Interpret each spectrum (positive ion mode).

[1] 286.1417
112.0752 ... 3 <C6H10NO+ (loss of C11H10O2)>
115.0535 ... 16 <C9H7+ (loss of C8H13NO3)>
135.0428 ... 33 <C8H7O2+ (loss of C9H13NO)>
136.0467 ... 3
143.0480 ... 22 <C10H7O+ (loss of C7H13NO2)>
144.0508 ... 3
151.0980 ... 4
159.0430 ... 6 <C10H7O2+ (loss of C7H13NO)>
171.0426 ... 19 <C11H7O2+ (loss of C6H13NO)>
173.0585 ... 9 <C11H9O2+ (loss of C6H11NO)>
201.0530 ... 100 <C12H9O3+ (loss of C5H11N)>
202.0564 ... 11
286.1411 ... 17 <precursor>
Interpretation: Piperine, C17H19NO3, [M+H]+, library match (level 2). SMILES O=C(C=CC=Cc1ccc2c(c1)OCO2)N1CCCCC1. Belongs to Alkaloids and derivatives. RT 6.0 min.

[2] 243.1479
84.0816 ... 5 <C5H10N+ (loss of C10H9NO)>
91.0541 ... 37 <C7H7+ (loss of C8H12N2O)>
92.0580 ... 4
107.0487 ... 3
132.0801 ... 7 <C9H10N+ (loss of C6H9NO)>
134.0593 ... 8 <C8H8NO+ (loss of C7H11N)>
137.0701 ... 88 <C7H9N2O+ (loss of C8H10)>
138.0733 ... 6
151.0854 ... 3
152.0936 ... 49
159.0877 ... 2
202.0725 ... 8
203.0796 ... 3
243.1474 ... 100 <precursor>
Interpretation: Likely formula C15H18N2O ([M+H]+, ion C15H19N2O+). RT 4.6 min.

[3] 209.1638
81.0706 ... 5 <C6H9+ (loss of C6H12N2O)>
98.0957 ... 6 <C6H12N+ (loss of C6H9NO)>
123.0544 ... 9 <C6H7N2O+ (loss of C6H14)>
137.0705 ... 100 <C7H9N2O+ (loss of C5H12)>
138.0771 ... 24
151.0650 ... 5
151.0877 ... 9 <C8H11N2O+ (loss of C4H10)>
152.0956 ... 4
165.1065 ... 5
167.1163 ... 13 <C9H15N2O+ (loss of C3H6)>
185.0725 ... 4
194.1402 ... 49
195.1415 ... 5
209.1640 ... 89 <precursor>
Interpretation: Likely formula C12H20N2O ([M+H]+, ion C12H21N2O+). RT 4.9 min.

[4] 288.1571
135.0431 ... 100 <C8H7O2+ methylenedioxybenzyl or methoxybenzoyl>
136.0462 ... 8
138.0906 ... 24 <C8H12NO+ (loss of C9H10O2)>
152.1050 ... 3 <C9H14NO+ (loss of C8H8O2)>
153.1157 ... 5
161.0586 ... 3 <C10H9O2+ (loss of C7H13NO)>
288.1578 ... 39 <precursor>
Interpretation: Neutral formula C17H21NO3 ([M+H]+); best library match Piperanine, SMILES C(=CC(=O)N1CCCCC1)CCc1ccc2c(c1)OCO2. (Organoheterocyclic compounds > Benzodioxoles). RT 5.9 min.

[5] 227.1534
121.0758 ... 3 <C7H9N2+ (loss of C8H10)>
130.0652 ... 4 <C9H8N+ (loss of C6H11N)>
156.0807 ... 3
169.0735 ... 3
171.0907 ... 9 <C11H11N2+ (loss of C4H8)>
181.0781 ... 2
183.0906 ... 22 <C12H11N2+ (loss of C3H8)>
184.0989 ... 82
185.1038 ... 10
186.1117 ... 2
197.1061 ... 8 <C13H13N2+ (loss of C2H6)>
198.1115 ... 3
211.1248 ... 3
227.1532 ... 100 <precursor>
Interpretation: Likely formula C15H18N2 ([M+H]+, ion C15H19N2+). RT 4.5 min.
Chance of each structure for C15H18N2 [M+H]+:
N-Isopropyl-N-phenyl-p-phenylenediamine, CC(C)Nc1ccc(Nc2ccccc2)cc1: 23%
CCCCC1=NCCc2c1[nH]c1ccccc21: 10%
2-(5-butyl-2-pyridinyl)-5-methylpyridine, CCCCc1ccc(-c2ccc(C)cn2)nc1: 4%
other: 63%

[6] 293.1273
91.0544 ... 46 <C7H7+>
107.0481 ... 11 <C7H7O+ (loss of C11H10N2O)>
133.0503 ... 7
134.0582 ... 11 <C8H8NO+ (loss of C10H9NO)>
137.0988 ... 5
159.0674 ... 5
174.0799 ... 6
179.1175 ... 5
202.0718 ... 100
203.0737 ... 9
226.0845 ... 6 <C14H12NO2+ (loss of C4H5N)>
291.1545 ... 7
291.1798 ... 8
293.1269 ... 66 <precursor>
Interpretation: Likely formula C18H16N2O2 ([M+H]+, ion C18H17N2O2+). RT 5.2 min.
Chance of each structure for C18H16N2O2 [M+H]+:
7-(benzyloxy)-2,3-dihydropyrrolo[2,1-b]quinazolin-9(1H)-one, O=c1c2cc(OCc3ccccc3)ccc2nc2n1CCC2: 42%
6-(Benzyloxy)-2,3,4,9-tetrahydro-1H-beta-carbolin-1-one, O=C1NCCc2c1[nH]c1ccc(OCc3ccccc3)cc21: 5%
ON=C1CCn2c1cc1cc(OCc3ccccc3)ccc12: 4%
other: 49%

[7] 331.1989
105.0330 ... 5 <C7H5O+>
112.0738 ... 5 <C6H10NO+>
115.0536 ... 5 <C9H7+>
135.0421 ... 11 <C8H7O2+ (loss of C11H20N2O)>
143.0486 ... 4 <C10H7O+ (loss of C9H20N2O2)>
149.0576 ... 31 <C9H9O2+ (loss of C10H18N2O)>
150.0650 ... 4
171.0388 ... 6
173.0570 ... 5 <C11H9O2+ (loss of C8H18N2O)>
201.0530 ... 100 <C12H9O3+ (loss of C7H18N2)>
202.0561 ... 13
215.1064 ... 3
286.1429 ... 60 <C17H20NO3+ (loss of C2H7N)>
287.1429 ... 10
Interpretation: Likely formula C19H26N2O3 ([M+H]+, ion C19H27N2O3+). Likely class: Benzodioxoles. RT 6.1 min.

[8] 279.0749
167.1161 ... 3
205.0748 ... 100 <C14H9N2+ (loss of C2H2O3)>
206.0783 ... 17
233.0690 ... 73 <C15H9N2O+ (loss of CH2O2)>
234.0727 ... 10
251.0797 ... 27 <C15H11N2O2+ (loss of CO)>
252.0820 ... 4
261.0635 ... 3
279.0748 ... 5 <precursor>
Interpretation: Likely formula C16H10N2O3 ([M+H]+, ion C16H11N2O3+). RT 5.1 min.
Chance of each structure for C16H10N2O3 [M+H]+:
1-(furan-3-yl)-9H-pyrido[3,4-b]indole-3-carboxylic acid, O=C(O)c1cc2c([nH]c3ccccc32)c(-c2ccoc2)n1: 17%
Dehydroxymethylflazine, O=C(O)c1cc2c([nH]c3ccccc32)c(-c2ccco2)n1: 15%
other: 68%

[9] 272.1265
98.0605 ... 4 <C5H8NO+ (loss of C11H10O2)>
115.0537 ... 21 <C9H7+ (loss of C7H11NO3)>
135.0431 ... 50 <C8H7O2+ (loss of C8H11NO)>
136.0454 ... 4
137.0844 ... 5
143.0486 ... 34 <C10H7O+ (loss of C6H11NO2)>
144.0510 ... 3
159.0424 ... 10 <C10H7O2+ (loss of C6H11NO)>
171.0424 ... 28 <C11H7O2+ (loss of C5H11NO)>
173.0587 ... 13 <C11H9O2+ (loss of C5H9NO)>
201.0533 ... 100 <C12H9O3+ (loss of C4H9N)>
202.0563 ... 9
203.0838 ... 3
272.1258 ... 12 <precursor>
Interpretation: Piperyline, C16H17NO3, [M+H]+, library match (level 2). SMILES O=C(C=CC=Cc1ccc2c(c1)OCO2)N1CCCC1. (Organoheterocyclic compounds / Benzodioxoles). RT 5.6 min.

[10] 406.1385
206.0827 ... 6
207.0877 ... 2
235.0853 ... 4
247.0863 ... 3
263.0800 ... 100 <C16H11N2O2+ (loss of C6H9NO3)>
264.0845 ... 18
281.0908 ... 27 <C16H13N2O3+ (loss of C6H7NO2)>
282.0942 ... 6
291.0749 ... 7 <C17H11N2O3+ (loss of C5H9NO2)>
309.0842 ... 22 <C17H13N2O4+ (loss of C5H7NO)>
310.0895 ... 5
388.1283 ... 3
406.1380 ... 5 <precursor>
Interpretation: Likely formula C22H19N3O5 ([M+H]+, ion C22H20N3O5+). RT 5.0 min.
Chance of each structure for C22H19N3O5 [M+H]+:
O=C(O)C1CCCN1C(=O)c1cc2c([nH]c3ccccc32)c(-c2ccc(CO)o2)n1 (in silico): 21%
other: 79%

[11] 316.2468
85.0290 ... 100 <C4H5O2+>
105.0337 ... 14 <C7H5O+>
144.1009 ... 20 <C7H14NO2+ (loss of C10H20O2)>
149.0584 ... 19 <C9H9O2+ (loss of C8H25NO2)>
155.1413 ... 16 <C10H19O+ (loss of C7H15NO3)>
167.1132 ... 6
170.0806 ... 22 <C8H12NO3+ (loss of C9H22O)>
257.1743 ... 30 <C14H25O4+ (loss of C3H9N)>
272.0866 ... 8
296.2213 ... 50
297.2248 ... 13
314.1853 ... 11
314.2278 ... 12
316.2462 ... 62 <precursor>
Interpretation: Level 3: CAR 10:0 | C17H33NO4 | [M+H]+. RT 5.4 min.

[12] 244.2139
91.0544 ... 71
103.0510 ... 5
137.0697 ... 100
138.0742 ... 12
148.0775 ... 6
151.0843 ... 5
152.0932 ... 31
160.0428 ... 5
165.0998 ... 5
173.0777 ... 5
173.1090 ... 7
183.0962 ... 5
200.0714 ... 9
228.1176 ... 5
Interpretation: Not annotated. RT 5.1 min.

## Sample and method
Source given for the study: food metagenome
Instrument: maXis
Study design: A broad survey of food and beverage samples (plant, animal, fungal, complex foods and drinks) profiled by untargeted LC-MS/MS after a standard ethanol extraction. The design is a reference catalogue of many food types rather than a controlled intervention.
Run details: method: C18 reverse phase UHPLC, ESI positive, Bruker maXis impact HD; material: Beef_shortribs_cooked_NS_as_to_fat_eaten; extract: ethanol-water (19:1); setting: solid material, frozen
Title: GFOP - Food - Beverage - Data set 1
